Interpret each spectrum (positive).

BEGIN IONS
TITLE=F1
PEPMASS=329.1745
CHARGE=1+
149.060 999 C9H9O2+
329.174 587 precursor
109.065 396 C7H9O+
311.164 375 C20H23O3+
81.071 320 C6H9+
227.107 295 C15H15O2+
93.070 282 C7H9+
147.081 267 C10H11O+
163.075 265 C10H11O2+
91.055 263 C7H7+
END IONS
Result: The ion is C20H25O4+. Confidence 1.00. Observed at 598 s.

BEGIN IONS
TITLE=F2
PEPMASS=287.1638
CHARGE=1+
287.164 999 precursor
131.086 679 C10H11+
91.055 651 C7H7+
177.091 638
105.070 630 C8H9+
93.070 587 C7H9+
269.154 575
117.070 543 C9H9+
95.086 537 C7H11+
173.096 529 C12H13O+
END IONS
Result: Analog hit: 9-hydroxy-1,4a-dimethyl-7-propan-2-yl-2,3,4,9,10,10a-hexahydrophenanthrene-1-carboxylic acid | CC(C)c1ccc2c(c1)C(O)CC1C(C)(C(=O)O)CCCC21C | [M+H]+ | delta -30.0470 | -C2H6. 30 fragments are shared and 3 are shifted. Ion C18H23O3+, neutral C18H22O3. Treat the relationship as a lead only. Observed at 578 s.

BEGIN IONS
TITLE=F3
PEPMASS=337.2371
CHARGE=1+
93.070 999 C7H9+
133.101 995 C10H13+
301.216 972 C20H29O2+
79.055 959 C6H7+
81.071 893 C6H9+
95.086 883 C7H11+
119.086 818 C9H11+
105.070 783 C8H9+
91.055 742 C7H7+
107.086 733 C8H11+
END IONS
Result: The ion is C20H33O4+. Confidence 1.00. Observed at 567 s.

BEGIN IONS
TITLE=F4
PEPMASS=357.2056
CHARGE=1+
357.205 999 precursor
131.086 341 C10H11+
91.055 327 C7H7+
105.070 321 C8H9+
93.070 267 C7H9+
119.086 260 C9H11+
129.070 252 C10H9+
133.101 249 C10H13+
79.055 240 C6H7+
117.070 237 C9H9+
END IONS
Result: The ion is C22H29O4+. Confidence 1.00. Observed at 571 s.

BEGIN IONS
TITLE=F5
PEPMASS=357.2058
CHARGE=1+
357.205 999 precursor
131.086 421 C10H11+
105.070 367 C8H9+
93.070 351 C7H9+
133.101 341 C10H13+
91.055 329 C7H7+
119.086 318 C9H11+
157.101 302 C12H13+
175.112 286 C12H15O+
79.055 283 C6H7+
END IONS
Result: The ion is C22H29O4+. Confidence 1.00. Observed at 565 s.

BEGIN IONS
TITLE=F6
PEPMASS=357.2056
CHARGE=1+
357.205 999 precursor
81.071 878 C6H9+
95.086 549 C7H11+
93.070 530 C7H9+
109.065 506 C7H9O+
105.070 500 C8H9+
107.086 483 C8H11+
91.055 454 C7H7+
79.055 425 C6H7+
133.101 419 C10H13+
END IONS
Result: The ion is C22H29O4+. Confidence 1.00. Observed at 591 s.
Ranked candidates for C22H30O5 [M+H-H2O]+: 0.06 Cicaprost, CCC#CCC(C)C(O)C#CC1C(O)CC2CC(=CCOCC(=O)O)CC21; 0.94 other

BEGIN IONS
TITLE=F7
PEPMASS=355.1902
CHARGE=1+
95.086 999 C7H11+
109.065 709 C7H9O+
355.189 669 precursor
81.071 594 C6H9+
93.070 587 C7H9+
91.055 537 C7H7+
337.180 536 C22H25O3+
119.086 503 C9H11+
79.055 458 C6H7+
105.070 437 C8H9+
END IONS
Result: The ion is C22H27O4+. Confidence 0.97. Observed at 604 s.

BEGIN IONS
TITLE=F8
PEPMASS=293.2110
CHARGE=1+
293.211 999 precursor
151.112 942 C10H15O+
275.200 276 C18H27O2+
95.086 150 C7H11+
137.060 142 C8H9O2+
107.086 125 C8H11+
81.071 122 C6H9+
275.164 111
133.101 107 C10H13+
93.070 103 C7H9+
END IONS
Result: The ion is C18H29O3+. Confidence 1.00. Observed at 589 s.

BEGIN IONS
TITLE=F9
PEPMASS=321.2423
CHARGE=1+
303.232 999 C20H31O2+
275.237 315 C19H31O+
135.117 131 C10H15+
163.112 130 C11H15O+
109.102 117 C8H13+
133.101 108 C10H13+
147.117 106 C11H15+
107.086 89 C8H11+
81.071 86 C6H9+
95.086 84 C7H11+
END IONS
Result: Ion C20H33O3+, likely [M+H]+ of C20H32O3; structure open. Confidence 0.88. Observed at 568 s.
Ranked candidates for C20H32O3 [M+H]+: 0.41 12,15-Epoxy-13,14-dimethyloctadeca-12,14,16-trienoic acid, CC=Cc1oc(CCCCCCCCCCC(=O)O)c(C)c1C; 0.06 6-Oxocativic acid, CC1=CC(=O)C2C(C)(C)CCCC2(C)C1CCC(C)CC(=O)O; 0.53 other

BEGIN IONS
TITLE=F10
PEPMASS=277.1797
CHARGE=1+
137.060 999 C8H9O2+
81.071 212 C6H9+
95.086 161 C7H11+
259.170 156 C17H23O2+
277.180 138 precursor
161.096 132 C11H13O+
109.102 129 C8H13+
231.174 122 C16H23O+
121.101 122 C9H13+
111.044 116 C6H7O2+
END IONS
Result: The ion is C17H25O3+. Confidence 1.00. Observed at 604 s.

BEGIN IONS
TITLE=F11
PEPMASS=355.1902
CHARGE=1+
355.189 999 precursor
337.180 748
109.065 607 C7H9O+
173.096 471 C12H13O+
215.107 466 C14H15O2+
105.070 422 C8H9+
93.070 420 C7H9+
91.055 419 C7H7+
95.086 394 C7H11+
107.050 391 C7H7O+
END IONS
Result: Level 3: related to the [M+H]+ ion of Gestodene, C#CC1(O)C=CC2C3CCC4=CC(=O)CCC4C3CCC21CC, with +CO2 (+43.9898 Da). (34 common, 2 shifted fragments) Ion C22H27O4+, neutral C22H26O4. The link is tentative. Observed at 598 s.

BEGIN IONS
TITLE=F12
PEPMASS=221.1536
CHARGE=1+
221.154 999 precursor
161.133 360 C12H17+
133.101 164 C10H13+
161.096 122 C11H13O+
119.086 109 C9H11+
105.070 90 C8H9+
175.112 83 C12H15O+
151.075 83 C9H11O2+
121.101 66 C9H13+
81.071 56 C6H9+
END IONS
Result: The ion is C14H21O2+. Confidence 1.00. Observed at 577 s.

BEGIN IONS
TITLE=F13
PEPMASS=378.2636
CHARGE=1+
131.086 999 C10H11+
91.055 986 C7H7+
105.070 881 C8H9+
81.071 863 C6H9+
117.070 829 C9H9+
93.070 800 C7H9+
145.101 698 C11H13+
143.086 689 C11H11+
95.086 664 C7H11+
119.086 664 C9H11+
END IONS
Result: The ion is C22H36NO4+. Confidence 1.00. Observed at 596 s.

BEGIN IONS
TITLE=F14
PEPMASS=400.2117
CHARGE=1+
382.201 999 C23H28NO4+
400.215 430 precursor
91.055 372 C7H7+
131.086 336 C10H11+
155.086 264 C12H11+
149.096 261 C10H13O+
133.065 189 C9H9O+
107.086 183 C8H11+
289.159 174 C21H21O+
206.118 161 C12H16NO2+
END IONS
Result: The ion is C23H30NO5+. Confidence 0.99. Observed at 581 s.

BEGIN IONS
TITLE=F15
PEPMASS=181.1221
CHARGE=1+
181.122 999 precursor
125.060 460 C7H9O2+
163.112 227 C11H15O+
135.117 152 C10H15+
93.070 119 C7H9+
107.086 114 C8H11+
145.101 105 C11H13+
95.086 81 C7H11+
97.065 71 C6H9O+
83.050 63 C5H7O+
END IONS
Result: Ion C11H17O2+, likely [M+H]+ of C11H16O2; structure open. Confidence 0.95. Observed at 594 s.

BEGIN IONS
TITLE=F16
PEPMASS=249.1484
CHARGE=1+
231.138 999 C15H19O2+
249.148 910 precursor
179.070 363 C10H11O3+
121.101 207 C9H13+
175.075 101 C11H11O2+
189.127 100 C13H17O+
213.128 96 C15H17O+
203.143 87 C14H19O+
81.070 78 C6H9+
133.101 76 C10H13+
END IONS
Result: Ion C15H21O3+, likely [M+H]+ of C15H20O3; structure open. Confidence 0.77. Observed at 579 s.

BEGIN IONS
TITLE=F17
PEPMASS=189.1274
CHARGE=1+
189.128 999 precursor
171.117 749 C13H15+
156.094 321 C12H12+•
159.117 171 C12H15+
145.101 116 C11H13+
119.049 56 C8H7O+
119.086 56 C9H11+
143.086 52 C11H11+
174.104 50
147.117 49 C11H15+
END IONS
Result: The ion is C13H17O+. Confidence 1.00. Observed at 589 s.

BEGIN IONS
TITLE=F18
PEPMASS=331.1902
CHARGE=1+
331.189 999 precursor
313.180 413 C20H25O3+
107.086 213 C8H11+
229.122 209 C15H17O2+
81.071 201 C6H9+
121.102 172 C9H13+
151.076 168 C9H11O2+
93.070 166 C7H9+
163.076 161 C10H11O2+
105.070 158 C8H9+
END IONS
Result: The ion is C20H27O4+. Confidence 0.99. Observed at 567 s.

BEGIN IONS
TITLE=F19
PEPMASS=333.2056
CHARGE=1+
333.205 999 precursor
81.070 433 C6H9+
109.065 398 C7H9O+
151.112 331 C10H15O+
93.070 328 C7H9+
105.070 300 C8H9+
133.101 282 C10H13+
107.086 278 C8H11+
315.195 264 C20H27O3+
91.055 262 C7H7+
END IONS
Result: The ion is C20H29O4+. Confidence 1.00. Observed at 586 s.

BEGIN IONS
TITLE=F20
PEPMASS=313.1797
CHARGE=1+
107.086 999 C8H11+
313.180 997 precursor
137.096 578
105.070 564 C8H9+
79.055 564 C6H7+
295.169 446 C20H23O2+
119.086 417 C9H11+
81.071 407 C6H9+
93.070 395 C7H9+
91.055 366 C7H7+
END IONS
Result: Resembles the [M+H]+ spectrum of Plomestane (C#CCC12CCC(=O)C=C1CCC1C3CCC(=O)C3(C)CCC12, m/z 311.2006); the precursor differs by +O -CH2. (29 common, 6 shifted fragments) That gives C20H24O3 ([M+H]+). Treat the relationship as a lead only. Observed at 581 s.

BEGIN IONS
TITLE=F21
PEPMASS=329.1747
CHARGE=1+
329.174 999 precursor
311.165 870 C20H23O3+
109.065 457 C7H9O+
105.070 450 C8H9+
81.071 399 C6H9+
119.086 372 C9H11+
93.070 350 C7H9+
95.086 346 C7H11+
131.086 340 C10H11+
107.086 338 C8H11+
END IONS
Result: The ion is C20H25O4+. Confidence 1.00. Observed at 582 s.

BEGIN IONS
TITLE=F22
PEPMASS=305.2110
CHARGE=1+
137.060 999 C8H9O2+
81.070 141 C6H9+
111.044 129 C6H7O2+
305.211 87 precursor
95.086 86 C7H11+
109.065 74 C7H9O+
161.096 63 C11H13O+
259.206 62 C18H27O+
147.117 58 C11H15+
109.102 54 C8H13+
END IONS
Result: The ion is C19H29O3+. Confidence 0.98. Observed at 582 s.

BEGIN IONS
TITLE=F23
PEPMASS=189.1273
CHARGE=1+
189.127 999 precursor
171.117 817 C13H15+
156.093 357 C12H12+•
159.117 209 C12H15+
145.101 140 C11H13+
174.104 60
147.117 59 C11H15+
143.086 49 C11H11+
119.086 48 C9H11+
147.080 41 C10H11O+
END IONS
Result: The ion is C13H17O+. Confidence 1.00. Observed at 583 s.

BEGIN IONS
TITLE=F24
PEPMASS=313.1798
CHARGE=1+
313.179 999 precursor
105.070 730 C8H9+
91.055 720 C7H7+
81.071 582 C6H9+
119.086 571 C9H11+
109.065 567 C7H9O+
93.070 547 C7H9+
295.170 523 C20H23O2+
79.055 458 C6H7+
129.070 445 C10H9+
END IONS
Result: The ion is C20H25O3+. Confidence 1.00. Observed at 600 s.

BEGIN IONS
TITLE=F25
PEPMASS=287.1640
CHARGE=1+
173.096 999 C12H13O+
287.164 686 precursor
269.154 468 C18H21O2+
131.086 433 C10H11+
105.070 411 C8H9+
145.101 376 C11H13+
91.055 366 C7H7+
117.070 365 C9H9+
143.086 351 C11H11+
93.070 348 C7H9+
END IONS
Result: The ion is C18H23O3+. Confidence 1.00. Observed at 572 s.

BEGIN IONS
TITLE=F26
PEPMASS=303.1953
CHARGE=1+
303.195 999 precursor
151.076 256 C9H11O2+
123.081 175 C8H11O+
207.138 143 C13H19O2+
95.086 123 C7H11+
133.101 122 C10H13+
189.127 120 C13H17O+
107.086 104 C8H11+
161.096 101 C11H13O+
119.086 98 C9H11+
END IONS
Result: The ion is C19H27O3+. Confidence 1.00. Observed at 592 s.

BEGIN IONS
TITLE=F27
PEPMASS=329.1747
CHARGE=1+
311.164 999 C20H23O3+
329.174 546 precursor
215.107 426 C14H15O2+
109.065 326 C7H9O+
173.096 287 C12H13O+
227.107 183 C15H15O2+
155.086 164 C12H11+
107.050 145 C7H7O+
93.070 140 C7H9+
293.153 138 C20H21O2+
END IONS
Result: The ion is C20H25O4+. Confidence 1.00. Observed at 576 s.

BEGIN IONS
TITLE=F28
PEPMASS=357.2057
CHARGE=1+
357.204 999 precursor
81.071 703 C6H9+
91.055 583 C7H7+
93.070 522 C7H9+
79.055 507 C6H7+
109.065 470 C7H9O+
105.070 468 C8H9+
119.086 424 C9H11+
151.112 419 C10H15O+
147.081 393 C10H11O+
END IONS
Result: The ion is C22H29O4+. Confidence 1.00. Observed at 596 s.

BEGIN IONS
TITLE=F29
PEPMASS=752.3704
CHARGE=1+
83.050 999 C5H7O+
155.070 836 C8H11O3+
169.086 314 C9H13O3+
87.045 283 C4H7O2+
101.060 225 C5H9O2+
259.117 138 C12H19O6+
173.081 129 C8H13O4+
273.133 91 C13H21O6+
241.107 71 C12H17O5+
359.169 59
END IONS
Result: Ion C34H58NO17+, likely [M+NH4]+ of C34H54O17; structure open. Confidence 0.93. Observed at 585 s.
Ranked candidates for C34H54O17 [M+NH4]+: 0.10 CCOC(=O)CC(C)OC(=O)CC(C)OC(=O)CC(C)OC(=O)CC(C)OC(=O)CC(C)OC(=O)CC(C)OC(=O)CC(C)OC(=O)CC(C)O (in silico); 0.90 other

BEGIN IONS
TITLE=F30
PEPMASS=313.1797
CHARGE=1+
105.070 999 C8H9+
313.179 983 precursor
211.112 832 C15H15O+
295.169 789 C20H23O2+
91.055 723 C7H7+
147.081 600 C10H11O+
119.086 592 C9H11+
93.070 526 C7H9+
81.071 497 C6H9+
79.055 485 C6H7+
END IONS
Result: The ion is C20H25O3+. Confidence 1.00. Observed at 588 s.

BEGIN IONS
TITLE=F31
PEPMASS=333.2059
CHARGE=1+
333.206 999 precursor
151.112 621 C10H15O+
81.071 280 C6H9+
93.070 222 C7H9+
79.055 220 C6H7+
109.065 217 C7H9O+
133.101 214 C10H13+
315.196 177 C20H27O3+
109.102 176 C8H13+
91.055 166 C7H7+
END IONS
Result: The ion is C20H29O4+. Confidence 1.00. Observed at 573 s.

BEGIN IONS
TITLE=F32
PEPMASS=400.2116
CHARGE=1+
382.201 999 C23H28NO4+
91.055 560 C7H7+
400.213 468 precursor
155.086 411 C12H11+
131.086 353 C10H11+
149.096 299 C10H13O+
289.158 232 C21H21O+
324.196 205 C21H26NO2+
107.086 200 C8H11+
197.096 195 C14H13O+
END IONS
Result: The ion is C23H30NO5+. Confidence 0.99. Observed at 569 s.

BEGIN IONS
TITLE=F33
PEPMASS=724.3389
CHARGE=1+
155.070 999 C8H11O3+
87.045 227 C4H7O2+
259.118 212 C12H19O6+
345.154 143 C16H25O8+
173.081 143 C8H13O4+
241.107 127 C12H17O5+
191.091 52 C8H15O5+
277.127 50
431.192 39
363.165 36
END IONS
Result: Ion C32H54NO17+, likely [M+NH4]+ of C32H50O17; structure open. Confidence 0.97. Observed at 565 s.
Ranked candidates for C32H50O17 [M+NH4]+: 0.24 CC(O)CC(=O)OC(C)CC(=O)OC(C)CC(=O)OC(C)CC(=O)OC(C)CC(=O)OC(C)CC(=O)OC(C)CC(=O)OC(C)CC(=O)O (in silico); 0.76 other

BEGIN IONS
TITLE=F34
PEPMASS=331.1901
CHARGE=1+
331.189 999 precursor
313.180 719 C20H25O3+
105.070 389 C8H9+
121.101 376 C9H13+
81.071 356 C6H9+
93.070 353 C7H9+
119.086 326 C9H11+
91.055 311 C7H7+
95.086 303 C7H11+
131.086 292 C10H11+
END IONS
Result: The ion is C20H27O4+. Confidence 1.00. Observed at 579 s.

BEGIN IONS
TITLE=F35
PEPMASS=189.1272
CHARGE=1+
189.127 999 precursor
171.117 488 C13H15+
156.094 231 C12H12+•
147.117 216 C11H15+
145.101 137 C11H13+
119.086 136 C9H11+
147.081 116 C10H11O+
159.117 113 C12H15+
105.070 88 C8H9+
143.086 70 C11H11+
END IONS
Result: The ion is C13H17O+. Confidence 1.00. Observed at 602 s.

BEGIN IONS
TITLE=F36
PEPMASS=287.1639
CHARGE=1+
173.096 999 C12H13O+
287.163 329 precursor
145.101 216 C11H13+
269.154 185 C18H21O2+
105.070 149 C8H9+
107.050 146 C7H7O+
91.055 134 C7H7+
117.070 125 C9H9+
143.086 122 C11H11+
93.070 112 C7H9+
END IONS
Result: The ion is C18H23O3+. Confidence 1.00. Observed at 566 s.

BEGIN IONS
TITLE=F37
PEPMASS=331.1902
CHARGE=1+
331.189 999 precursor
313.180 305 C20H25O3+
107.086 273 C8H11+
81.071 250 C6H9+
229.122 220 C15H17O2+
93.070 220 C7H9+
105.070 219 C8H9+
119.086 213 C9H11+
95.086 212 C7H11+
143.086 200 C11H11+
END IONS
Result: The ion is C20H27O4+. Confidence 0.99. Observed at 574 s.

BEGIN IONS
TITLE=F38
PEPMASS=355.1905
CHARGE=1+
355.189 999 precursor
95.086 299 C7H11+
119.086 274 C9H11+
337.180 264
93.070 260 C7H9+
81.071 259 C6H9+
105.070 254 C8H9+
91.055 247 C7H7+
199.076 237 C13H11O2+
107.086 202 C8H11+
END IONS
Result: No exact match. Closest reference: 2-[(3S)-3-hydroxy-4a,8-dimethyl-2,3,4,5,6,7-hexahydro-1H-naphthalen-2-yl]prop-2-enoic acid, C=C(C(=O)O)C1CC2=C(C)CCCC2(C)CC1O ([M+H]+ 251.1642), shifted by +104.0262 (+C7H4O). 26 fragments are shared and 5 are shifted. Formula C22H26O4, [M+H]+. The formula is firmer than the structure. Observed at 592 s.

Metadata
Source given for the study: environmental samples
MS platform: Q Exactive
Material: seawater dissolved organic matter
Extract: PPL solid-phase extraction
Method: positive mode
Study: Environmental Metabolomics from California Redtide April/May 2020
